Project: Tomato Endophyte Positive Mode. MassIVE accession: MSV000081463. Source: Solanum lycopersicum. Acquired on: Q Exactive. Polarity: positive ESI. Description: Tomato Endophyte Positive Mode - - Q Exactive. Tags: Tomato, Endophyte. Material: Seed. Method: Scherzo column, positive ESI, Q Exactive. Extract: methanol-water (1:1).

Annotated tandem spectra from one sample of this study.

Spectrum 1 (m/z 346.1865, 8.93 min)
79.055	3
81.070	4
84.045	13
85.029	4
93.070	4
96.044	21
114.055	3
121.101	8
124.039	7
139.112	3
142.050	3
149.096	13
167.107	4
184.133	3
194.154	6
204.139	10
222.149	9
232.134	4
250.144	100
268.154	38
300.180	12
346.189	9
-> Ion formula C16H28NO7+; adduct and structure open. Class: Carboxylic acids and derivatives.
Assigned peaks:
- 346.189 C16H28NO7+ (precursor)
- 300.180 C15H26NO5+ loss of CH2O2
- 268.154 C14H22NO4+ loss of C2H6O3
- 250.144 C14H20NO3+ loss of C2H8O4
- 222.149 C13H20NO2+
- 204.139 C13H18NO+
- 194.154 C12H20NO+
- 167.107 C10H15O2+
- 149.096 C10H13O+
- 124.039 C6H6NO2+
- 121.101 C9H13+
- 96.044 C5H6NO+
- 93.070 C7H9+
- 85.029 C4H5O2+
- 84.045 C4H6NO+

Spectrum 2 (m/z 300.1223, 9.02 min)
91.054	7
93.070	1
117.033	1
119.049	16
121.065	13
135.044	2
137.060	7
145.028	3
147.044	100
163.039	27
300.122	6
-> Ion formula C17H18NO4+; adduct and structure open. Class: Cinnamic acids and derivatives.
Assigned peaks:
- 300.122 C17H18NO4+ (precursor)
- 163.039 C9H7O3+
- 147.044 C9H7O2+
- 137.060 C8H9O2+
- 121.065 C8H9O+
- 119.049 C8H7O+
- 91.054 C7H7+

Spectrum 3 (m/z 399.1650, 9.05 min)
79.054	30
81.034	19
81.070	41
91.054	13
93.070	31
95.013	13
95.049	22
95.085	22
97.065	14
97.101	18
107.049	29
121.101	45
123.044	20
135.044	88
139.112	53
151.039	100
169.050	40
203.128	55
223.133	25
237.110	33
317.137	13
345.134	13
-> Likely formula C19H26O9 ([M+H]+, ion C19H27O9+).
Assigned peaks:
- 345.134 C19H21O6+ loss of 3 H2O
- 223.133 C13H19O3+
- 203.128 C10H19O4+
- 169.050 C8H9O4+
- 151.039 C8H7O3+
- 139.112 C9H15O+
- 135.044 C8H7O2+
- 123.044 C7H7O2+
- 121.101 C9H13+
- 107.049 C7H7O+
- 97.101 C7H13+
- 97.065 C6H9O+
- 95.085 C7H11+
- 95.049 C6H7O+
- 95.013 C5H3O2+
- 93.070 C7H9+
- 91.054 C7H7+
- 81.070 C6H9+
- 81.034 C5H5O+
- 79.054 C6H7+

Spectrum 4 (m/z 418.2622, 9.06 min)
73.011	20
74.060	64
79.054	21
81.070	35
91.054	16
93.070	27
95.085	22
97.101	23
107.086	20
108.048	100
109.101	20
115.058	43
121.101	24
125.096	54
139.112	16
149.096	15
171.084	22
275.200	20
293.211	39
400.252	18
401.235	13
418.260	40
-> Best ion formula, uncertain: C21H40NO5S+.
Assigned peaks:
- 418.260 C21H40NO5S+ (precursor)
- 401.235 C21H37O5S+ loss of NH3
- 400.252 C21H38NO4S+ loss of H2O
- 293.211 C18H29O3+
- 275.200 C18H27O2+
- 171.084 C9H15OS+
- 149.096 C10H13O+
- 139.112 C9H15O+
- 125.096 C8H13O+
- 121.101 C9H13+
- 115.058 C6H11S+
- 109.101 C8H13+
- 108.048 C3H10NOS+
- 107.086 C8H11+
- 97.101 C7H13+
- 95.085 C7H11+
- 93.070 C7H9+
- 91.054 C7H7+
- 81.070 C6H9+
- 79.054 C6H7+
- 74.060 C3H8NO+
- 73.011 C3H5S+

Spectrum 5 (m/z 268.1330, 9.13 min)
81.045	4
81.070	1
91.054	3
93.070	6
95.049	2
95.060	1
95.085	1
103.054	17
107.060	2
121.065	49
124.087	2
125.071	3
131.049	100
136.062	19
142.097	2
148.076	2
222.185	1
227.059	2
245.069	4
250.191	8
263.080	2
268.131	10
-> Ion formula C17H18NO2+; adduct and structure open. Class: Cinnamic acids and derivatives.
Assigned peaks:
- 268.131 C17H18NO2+ (precursor)
- 131.049 C9H7O+
- 121.065 C8H9O+
- 103.054 C8H7+
- 93.070 C7H9+
